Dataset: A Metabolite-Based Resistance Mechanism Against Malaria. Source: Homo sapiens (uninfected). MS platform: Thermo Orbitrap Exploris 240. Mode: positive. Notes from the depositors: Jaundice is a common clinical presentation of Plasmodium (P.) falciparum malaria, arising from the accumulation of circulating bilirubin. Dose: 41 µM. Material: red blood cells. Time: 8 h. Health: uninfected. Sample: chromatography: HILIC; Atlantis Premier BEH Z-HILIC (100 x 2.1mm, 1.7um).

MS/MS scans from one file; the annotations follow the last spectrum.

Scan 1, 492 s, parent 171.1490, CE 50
[46.0651, 100] [C2H8N+ (loss of C7H11NO)]
[72.0443, 92] [C3H6NO+ (loss of C6H13N)]
[89.0713, 46] [C3H9N2O+ (loss of C6H10)]
[171.1496, 42] [precursor]
Scan 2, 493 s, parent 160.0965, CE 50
[160.0969, 100] [precursor]
[100.0758, 57] [C5H10NO+ (loss of C2H4O2)]
[72.0809, 50] [C4H10N+ (loss of C3H4O3)]
[101.0708, 21]
[114.0913, 15] [C6H12NO+ (loss of CH2O2)]
Scan 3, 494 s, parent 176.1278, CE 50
[176.1280, 100] [precursor]
[117.0545, 65] [C5H9O3+ (loss of C3H9N)]
[60.0807, 51] [C3H10N+ (loss of C5H8O3)]
[89.0232, 36]
[85.0283, 35] [C4H5O2+ (loss of C4H13NO)]
[89.0596, 14]
[61.0284, 13] [C2H5O2+ (loss of C6H13NO)]
[59.0490, 7]
[71.0491, 6] [C4H7O+ (loss of C4H11NO2)]
[116.1069, 3] [C6H14NO+ (loss of C2H4O2)]

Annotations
1 (171.1490): 3-Cyclohexyl-1,1-dimethylurea, CN(C)C(=O)NC1CCCCC1; C9H18N2O, [M+H]+. No standard was run. Class: Organic carbonic acids and derivatives.
Possible structures for C9H18N2O [M+H]+ (probability): 3-Cyclohexyl-1,1-dimethylurea, CN(C)C(=O)NC1CCCCC1 (90%); not listed (10%)
2 (160.0965): Likely formula C7H13NO3 ([M+H]+, ion C7H14NO3+).
3 (176.1278): Level 3: related to the [M+H]+ ion of Carnitine, C[N+](C)(C)CC(O)CC(=O)[O-], with +CH2 (+14.0157 Da). Ion C8H18NO3+, neutral C8H17NO3. Treat the relationship as a lead only.
